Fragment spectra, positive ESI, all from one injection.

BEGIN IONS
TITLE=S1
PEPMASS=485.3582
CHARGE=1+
84.0807 6 C5H10N+
102.0913 100 C5H12NO+
103.0947 6
130.0650 6 C9H8N+
184.1695 66 C11H22NO+
188.2095 4
195.1516 4
202.1071 19 C9H16NO4+
232.2222 4
299.0065 7
302.1936 14
385.2709 8 C20H37N2O5+
388.6966 4
485.3585 90 precursor
END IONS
Ion C26H49N2O6+, likely [M+H]+ of C26H48N2O6; structure open. It comes off at 59 s.
Chance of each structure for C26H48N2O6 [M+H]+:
  CC1(C)CC(OC(=O)CCC(=O)OC2CC(C)(C)N(CCO)C(C)(C)C2)CC(C)(C)N1CCO (49%)
  CCON1C(C)(C)CC(OC(=O)CCC(=O)OC2CC(C)(C)N(OCC)C(C)(C)C2)CC1(C)C (5%)
  not listed (46%)

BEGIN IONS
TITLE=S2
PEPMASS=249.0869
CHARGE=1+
74.0239 14 C2H4NO2+
118.0651 3
132.0810 7 C9H10N+
144.0809 8 C10H10N+
146.0601 43 C9H8NO+
159.0916 11 C10H11N2+
170.0601 3
176.0705 22 C10H10NO2+
188.0706 100 C11H10NO2+
189.0741 5
190.0508 5 C10H8NO3+
205.0978 6 C11H13N2O2+
226.9225 6
232.0604 6 C12H10NO4+
END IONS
Ion C12H13N2O4+, likely [M+H]+ of C12H12N2O4; structure open. It comes off at 61 s.
Chance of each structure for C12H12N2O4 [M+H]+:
  3-(2-amino-2-carboxyethyl)indole-1-carboxylic acid, NC(Cc1cn(C(=O)O)c2ccccc12)C(=O)O (35%)
  2-(carboxyamino)-3-(1H-indol-3-yl)propanoic acid, O=C(O)NC(Cc1c[nH]c2ccccc12)C(=O)O (14%)
  not listed (51%)

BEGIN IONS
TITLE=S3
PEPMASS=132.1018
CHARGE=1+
69.0702 5 C5H9+
72.9374 24
77.0128 3
86.0965 100 C5H12N+
87.0997 3
88.0042 2
90.0550 2
90.9477 13
97.0081 4
99.0033 10
108.9582 4
113.9637 17
122.0192 23
132.1015 3 precursor
END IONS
Ion C6H14NO2+, likely [M+H]+ of C6H13NO2; structure open. Likely class: Carboxylic acids and derivatives. It comes off at 62 s.
Chance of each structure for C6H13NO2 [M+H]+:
  Leucine, CC(C)CC(N)C(=O)O (29%)
  Isoleucine, CCC(C)C(N)C(=O)O (12%)
  Norleucine, CCCCC(N)C(=O)O (5%)
  not listed (54%)

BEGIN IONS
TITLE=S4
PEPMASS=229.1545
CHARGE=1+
56.9651 5
70.0654 12 C4H8N+
84.9598 5
86.0965 55 C5H12N+
100.9903 3
115.0500 15 C4H7N2O2+
116.0706 100 C5H10NO2+
138.0916 4
149.0121 3
155.1181 29 C8H15N2O+
183.1133 28 C9H15N2O2+
200.9181 5
213.1457 3
229.1539 17 precursor
END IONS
Ion C11H21N2O3+, likely [M+H]+ of C11H20N2O3; structure open. Likely class: Carboxylic acids and derivatives. It comes off at 65 s.
Chance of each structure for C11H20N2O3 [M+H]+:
  H-Ile-Pro-OH, CCC(C)C(N)C(=O)N1CCCC1C(=O)O (19%)
  Leucylproline, CC(C)CC(N)C(=O)N1CCCC1C(=O)O (10%)
  not listed (71%)

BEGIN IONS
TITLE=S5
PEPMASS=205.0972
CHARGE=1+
60.0448 4
118.0650 9 C8H8N+
132.0807 5 C9H10N+
144.0808 12 C10H10N+
146.0600 75 C9H8NO+
147.0637 3
159.0917 8 C10H11N2+
170.0600 4 C11H8NO+
188.0706 100 C11H10NO2+
189.0740 6
END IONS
Level 2: Tryptophan | C11H12N2O2 | [M+H]+ | c1ccc2[nH]cc(CC(N)C(=O)O)c2c1 The spectrum does not separate it from O=C(O)CNCc1c[nH]c2ccccc12. Class: Organoheterocyclic compounds / Indoles and derivatives. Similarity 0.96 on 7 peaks. It comes off at 71 s.

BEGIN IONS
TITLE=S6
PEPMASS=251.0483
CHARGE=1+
84.9598 8
88.0392 71 C3H6NO2+
120.0443 52 C7H6NO+
147.0552 100 C8H7N2O+
148.0583 4
164.0164 13 C8H6NOS+
177.0485 5 C9H9N2S+
178.0318 15 C9H8NOS+
200.9184 4
205.0430 18 C10H9N2OS+
228.9144 5
232.9288 10
246.9236 4
251.0482 69 precursor
END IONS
Ion C11H11N2O3S+, likely [M+H]+ of C11H10N2O3S; structure open. It comes off at 91 s.
Chance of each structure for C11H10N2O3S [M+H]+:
  O=C(O)C1CSC2(N1)C(=O)Nc1ccccc12 (26%)
  O=C(O)C1CSC2Nc3ccccc3C(=O)N21 (in silico) (9%)
  not listed (65%)

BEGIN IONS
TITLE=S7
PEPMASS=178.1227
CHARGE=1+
56.9653 4
58.0657 15 C3H8N+
88.0216 8
90.9476 2
91.0542 11 C7H7+
113.9640 2
119.0493 48 C8H7O+
128.9509 2
131.9744 6
132.9697 4
155.9750 6
172.9402 4
172.9524 9
178.1227 100 precursor
END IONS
The ion is C11H16NO+. It comes off at 118 s.
Chance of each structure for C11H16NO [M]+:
  (2-formylphenyl)methyl-trimethylazanium, C[N+](C)(C)Cc1ccccc1C=O (30%)
  (3-formylphenyl)methyl-trimethylazanium, C[N+](C)(C)Cc1cccc(C=O)c1 (27%)
  trimethyl(phenacyl)azanium, C[N+](C)(C)CC(=O)c1ccccc1 (10%)
  (4-formylphenyl)methyl-trimethylazanium, C[N+](C)(C)Cc1ccc(C=O)cc1 (8%)
  not listed (25%)

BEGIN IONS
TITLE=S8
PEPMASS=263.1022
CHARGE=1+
70.0655 12 C4H8N+
84.9600 6
113.0597 4 C6H9O2+
116.0707 72 C5H10NO2+
120.0807 57 C8H10N+
130.0651 16 C9H8N+
157.0762 100 C10H9N2+
158.0599 13 C10H8NO+
175.0867 57 C10H11N2O+
203.0814 20 C11H11N2O2+
217.0977 5 C12H13N2O2+
221.0921 19 C11H13N2O3+
240.9091 6
245.0917 7 C13H13N2O3+
END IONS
Ion C13H15N2O4+, likely [M+H]+ of C13H14N2O4; structure open. It comes off at 123 s.
Chance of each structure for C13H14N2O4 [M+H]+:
  CC(=O)N1C(C(=O)O)CC2(O)c3ccccc3NC12 (16%)
  not listed (84%)

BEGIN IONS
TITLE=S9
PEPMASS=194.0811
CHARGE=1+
58.0655 13 C3H8N+
76.0395 75 C2H6NO2+
89.0597 3
91.0542 100 C7H7+ benzyl/tropylium
92.0575 4
135.0439 43 C8H7O2+
END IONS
[M+H]+ of C10H11NO3: Phenylacetylglycine, O=C(O)CNC(=O)Cc1ccccc1. It comes off at 126 s.
Chance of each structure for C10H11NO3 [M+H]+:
  Phenylacetylglycine, O=C(O)CNC(=O)Cc1ccccc1 (93%)
  not listed (7%)

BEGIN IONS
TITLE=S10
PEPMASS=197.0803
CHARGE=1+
73.0289 47 C3H5O2+
85.0287 13 C4H5O2+
91.0541 22 C7H7+
95.0856 12 C7H11+
113.9638 27
125.0598 36 C7H9O2+
126.9557 23
131.9740 9
137.0592 10 C8H9O2+
144.9662 10
151.0389 100 C8H7O3+
162.0552 37
174.9848 96
179.0702 43 C10H11O3+
END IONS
Ion C10H13O4+, likely [M+H]+ of C10H12O4; structure open. Likely class: Organooxygen compounds. It comes off at 126 s.
Chance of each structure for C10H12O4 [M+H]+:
  beta-Hydroxypropiovanillone, COc1cc(C(=O)CCO)ccc1O (19%)
  not listed (81%)

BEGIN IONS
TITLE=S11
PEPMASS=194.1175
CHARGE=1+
58.0656 17 C3H8N+
76.0395 55 C2H6NO2+
89.0597 3
91.0542 79 C7H7+
92.0575 4
107.0491 2
135.0439 52 C8H7O2+
136.0474 2
194.1175 100 precursor
END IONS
The ion is C11H16NO2+. It comes off at 127 s.

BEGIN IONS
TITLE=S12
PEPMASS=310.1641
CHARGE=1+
60.0812 8 C3H10N+
85.0285 100 C4H5O2+
121.0648 26 C8H9O+
251.0914 12 C13H15O5+
286.9318 2
310.1642 37 precursor
END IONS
The ion is C16H24NO5+. Likely class: Fatty Acyls. It comes off at 128 s.

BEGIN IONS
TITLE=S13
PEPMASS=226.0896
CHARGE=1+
84.9597 4
90.0373 13 C3H8NS+
90.9766 4
91.0542 11 C7H7+
108.0478 9 C3H10NOS+
162.0913 100 C10H12NO+
163.0948 5
184.9689 4
END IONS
Ion C11H16NO2S+, likely [M+H]+ of C11H15NO2S; structure open. Likely class: Benzene and substituted derivatives. It comes off at 128 s.
Chance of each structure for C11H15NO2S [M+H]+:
  CS(=O)CCNC(=O)Cc1ccccc1 (in silico) (20%)
  not listed (80%)

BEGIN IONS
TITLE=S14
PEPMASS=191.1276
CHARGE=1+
81.0699 10 C6H9+
95.0855 18 C7H11+
97.0648 86 C6H9O+
105.9629 8
116.9662 31
123.0804 14 C8H11O+
123.9645 2
128.0199 3
133.0648 8
139.9821 43
140.9817 3
141.0910 100 C8H13O2+
167.9769 67
168.9783 3
END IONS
Ion C9H19O4+, likely [M+H]+ of C9H18O4; structure open. It comes off at 131 s.

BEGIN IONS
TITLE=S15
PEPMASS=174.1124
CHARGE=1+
69.0703 4 C5H9+
72.0809 7 C4H10N+
86.0965 100 C5H12N+
87.0441 6 C4H7O2+
92.9498 5
122.0191 15
128.1070 52 C7H14NO+
130.0393 16
132.1018 14 C6H14NO2+
148.9772 4
150.0143 18
151.0183 6
151.9382 9
174.1124 4 precursor
END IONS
Ion C8H16NO3+, likely [M+H]+ of C8H15NO3; structure open. Likely class: Carboxylic acids and derivatives. It comes off at 134 s.
Chance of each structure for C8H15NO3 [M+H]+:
  N-acetyl-l-leucine, CC(=O)NC(CC(C)C)C(=O)O (19%)
  N-Acetyl-allo-isoleucine, CCC(C)C(NC(C)=O)C(=O)O (12%)
  N-acetyl-d-norleucine, CCCCC(NC(C)=O)C(=O)O (10%)
  not listed (59%)

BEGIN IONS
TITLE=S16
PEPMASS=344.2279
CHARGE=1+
89.0597 100 C4H9O2+
133.0858 70 C6H13O3+
177.1119 16 C8H17O4+
232.9277 3
244.8137 2
250.9399 3
327.2009 33 C14H31O8+
END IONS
[M+NH4]+ of C14H30O8: heptaethylene glycol, OCCOCCOCCOCCOCCOCCOCCO. It comes off at 135 s.
Chance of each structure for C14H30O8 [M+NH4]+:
  heptaethylene glycol, OCCOCCOCCOCCOCCOCCOCCO (95%)
  not listed (5%)

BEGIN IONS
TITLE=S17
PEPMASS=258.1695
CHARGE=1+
60.0813 7 C3H10N+
81.0698 5 C6H9+
84.9597 5
85.0285 100 C4H5O2+
102.0915 13 C5H12NO+
123.1170 8 C9H15+
140.0680 43
176.9386 4
199.0963 7 C10H15O4+
202.1078 5 C9H16NO4+
204.9339 5
222.9449 5
234.9534 16
258.1700 38 precursor
END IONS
Fragments are those of a acylcarnitine. Mass fits CAR 6:1, C13H23NO4, as [M+H]+. It comes off at 137 s.

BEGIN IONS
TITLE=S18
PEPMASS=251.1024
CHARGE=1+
60.0448 11 C2H6NO+
70.0290 14 C3H4NO+
88.0393 54 C3H6NO2+
94.0651 49 C6H8N+
120.0444 14 C7H6NO+
130.0499 22 C5H8NO3+
146.0600 100 C9H8NO+
150.0548 11 C8H8NO2+
158.0448 34 C6H8NO4+
163.0865 7 C9H11N2O+
174.0550 66 C10H8NO2+
192.0653 28 C10H10NO3+
209.0917 5 C10H13N2O3+
233.0928 5 C12H13N2O3+
END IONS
C12H14N2O4, [M+H]+, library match (level 2). SMILES CC(=O)NC(CC(=O)c1ccccc1N)C(=O)O. It comes off at 149 s.

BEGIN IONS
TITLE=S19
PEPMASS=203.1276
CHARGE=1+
60.0448 70
69.0704 17 C5H9+
71.0494 23 C4H7O+
79.0543 26 C6H7+
84.9596 24
85.0284 18 C4H5O2+
93.0700 26 C7H9+
97.0647 20 C6H9O+
107.0855 100 C8H11+
121.1011 46 C9H13+
131.0857 18 C10H11+
139.9821 27
149.0962 64 C10H13O+
167.1063 29 C10H15O2+
END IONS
Ion C10H19O4+, likely [M+H]+ of C10H18O4; structure open. It comes off at 154 s.

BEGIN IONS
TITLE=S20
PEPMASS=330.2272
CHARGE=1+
76.0759 7 C3H10NO+
81.0699 7 C6H9+
84.0810 6 C5H10N+
115.0390 6 C5H7O3+
116.1070 100 C6H14NO+
117.1104 4
123.1167 28 C9H15+
142.1226 4
330.2271 44 precursor
END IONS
Ion C17H32NO5+, likely [M+H]+ of C17H31NO5; structure open. Likely class: Fatty Acyls. It comes off at 155 s.
Chance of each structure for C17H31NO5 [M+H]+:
  COCCN1C(C)(C)CC(OC(=O)CCCC(=O)O)CC1(C)C (in silico) (9%)
  COCCN1C(C)(C)CC(OC(=O)CCC(=O)OC)CC1(C)C (in silico) (6%)
  not listed (85%)

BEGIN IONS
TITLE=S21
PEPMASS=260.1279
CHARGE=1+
85.0286 44 C4H5O2+
107.0491 51 C7H7O+
119.0491 96 C8H7O+
124.0758 13 C7H10NO+
136.0757 77 C8H10NO+
137.0597 44 C8H9O2+
172.9424 24
190.9525 33
195.9586 15
213.9683 24
237.9082 20
242.1175 100 C15H16NO2+
243.1212 12
260.1276 16 precursor
END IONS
Ion C15H18NO3+, likely [M+H]+ of C15H17NO3; structure open. Likely class: Phenols. It comes off at 158 s.

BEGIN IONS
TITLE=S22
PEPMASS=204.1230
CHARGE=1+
60.0448 44 C2H6NO+
84.9600 5
85.0285 12 C4H5O2+
86.0965 100 C5H12N+
102.0551 2
126.0547 4 C6H8NO2+
132.1023 9 C6H14NO2+
139.9821 14
146.0602 5
158.1177 67 C8H16NO2+
162.0550 8
163.0029 6
163.9404 5
188.0704 2
END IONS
The ion is C9H18NO4+. Likely class: Carboxylic acids and derivatives. It comes off at 159 s.

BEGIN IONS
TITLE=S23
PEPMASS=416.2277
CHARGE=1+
81.0701 15 C6H9+
84.0810 13 C5H10N+
86.0964 6 C5H12N+
99.0439 5 C5H7O2+
102.0915 7 C5H12NO+
115.0388 5 C5H7O3+
123.1168 55 C9H15+
145.0496 18 C6H9O4+
159.0650 20 C7H11O4+
202.1076 85 C9H16NO4+
203.1096 4
216.1232 100 C10H18NO4+
269.0235 4
416.2271 66 precursor
END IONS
Ion C20H34NO8+, likely [M+H]+ of C20H33NO8; structure open. It comes off at 159 s.
Chance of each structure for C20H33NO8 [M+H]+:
  COC(=O)CCC(=O)OC1CC(C)(C)N(CCOC(=O)CCC(=O)O)C(C)(C)C1 (in silico) (21%)
  not listed (79%)

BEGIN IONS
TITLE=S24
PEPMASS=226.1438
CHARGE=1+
67.0546 10 C5H7+
69.0702 10 C5H9+
76.0396 38 C2H6NO2+
81.0701 13 C6H9+
84.9599 13
90.9766 17
109.1012 100 C8H13+
121.1011 22 C9H13+
123.1167 33 C9H15+
151.1116 9 C10H15O+
162.0074 20
163.0025 12
180.1382 15 C11H18NO+
226.1431 14 precursor
END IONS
The ion is C12H20NO3+. Likely class: Carboxylic acids and derivatives. It comes off at 160 s.

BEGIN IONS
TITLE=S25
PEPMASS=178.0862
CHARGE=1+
58.0656 2
119.0493 6 C8H7O+
132.0808 100 C9H10N+
133.0842 5
178.0863 13 precursor
END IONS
Ion C10H12NO2+, likely [M+H]+ of C10H11NO2; structure open. It comes off at 160 s.
Chance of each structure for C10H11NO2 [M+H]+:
  1,2,3,4-tetrahydroquinoline-2-carboxylic acid, O=C(O)C1CCc2ccccc2N1 (44%)
  1,2,3,4-tetrahydroquinolin-2-yl formate, O=COC1CCc2ccccc2N1 (4%)
  not listed (52%)

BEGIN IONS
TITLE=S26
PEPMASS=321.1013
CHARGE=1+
108.0444 9 C6H6NO+
124.0869 12 C6H10N3+
134.0600 12 C8H8NO+
140.0684 7 C5H8N4O+•
146.0603 7 C9H8NO+
198.0227 10 C8H8NO3S+
204.0439 39 C6H10N3O3S+
255.1224 9
321.1008 100 precursor
END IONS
[M+H]+ of C14H16N4O3S: N4-Acetylsulfamethazine, CC(=O)Nc1ccc(S(=O)(=O)Nc2nc(C)cc(C)n2)cc1. Likely class: Benzene and substituted derivatives. It comes off at 161 s.
Chance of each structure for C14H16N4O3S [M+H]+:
  N4-Acetylsulfamethazine, CC(=O)Nc1ccc(S(=O)(=O)Nc2nc(C)cc(C)n2)cc1 (98%)
  not listed (2%)

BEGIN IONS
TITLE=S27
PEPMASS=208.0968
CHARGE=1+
84.9598 13
102.9702 3
120.0808 100 C8H10N+ phenylalanine immonium
121.0842 4
143.9968 6
149.0597 3 C9H9O2+
162.0914 11 C10H12NO+
166.0863 25 C9H12NO2+
END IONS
Putatively N-acetylphenylalanine (C11H13NO3, [M+H]+): CC(=O)NC(Cc1ccccc1)C(=O)O. Belongs to Organic acids and derivatives > Carboxylic acids and derivatives. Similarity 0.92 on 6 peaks. It comes off at 161 s.

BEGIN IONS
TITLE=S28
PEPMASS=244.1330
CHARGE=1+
56.8997 4
70.0653 5 C4H8N+
81.0698 4
86.0968 4
95.0489 4
102.0914 14 C5H12NO+
107.0492 4 C7H7O+
121.0651 12 C8H9O+
123.1169 5 C9H15+
125.0798 3
167.1056 3
213.0908 100 C14H13O2+
223.8181 3
244.1337 5 precursor
END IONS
The ion is C15H18NO2+. It comes off at 165 s.
Chance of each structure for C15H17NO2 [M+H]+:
  4-[2-(4-hydroxyphenyl)-2-(methylamino)ethyl]phenol, CNC(Cc1ccc(O)cc1)c1ccc(O)cc1 (11%)
  4-[1-(4-hydroxyphenyl)-2-(methylamino)ethyl]phenol, CNCC(c1ccc(O)cc1)c1ccc(O)cc1 (3%)
  not listed (86%)

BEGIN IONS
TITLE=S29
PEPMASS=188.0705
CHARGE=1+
55.9349 6
86.0964 17
88.0216 23
97.0649 7
118.0651 29 C8H8N+
123.0804 6
125.0958 6
141.0912 13
144.0656 13
144.0811 20 C10H10N+
146.0601 100 C9H8NO+
160.0757 55 C10H10NO+
170.0604 13 C11H8NO+
188.0703 39 precursor
END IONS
The ion is C11H10NO2+. Likely class: Indoles and derivatives. It comes off at 168 s.

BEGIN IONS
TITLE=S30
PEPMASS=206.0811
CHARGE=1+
118.0650 87 C8H8N+
119.0686 4
130.0651 69 C9H8N+ indolylmethyl (quinolinium)
131.0724 4
132.0807 18 C9H10N+
144.0807 17 C10H10N+
146.0600 71 C9H8NO+
147.0635 3
160.0757 100 C10H10NO+
161.0794 5
170.0600 36 C11H8NO+
188.0705 100 C11H10NO2+
189.0739 6
206.0812 51 precursor
END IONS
[M+H]+ of Indolelactic acid (C11H11NO3); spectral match. [nH]1cc(CC(O)C(=O)O)c2ccccc12. Compound class: Indoles and derivatives. It comes off at 169 s.
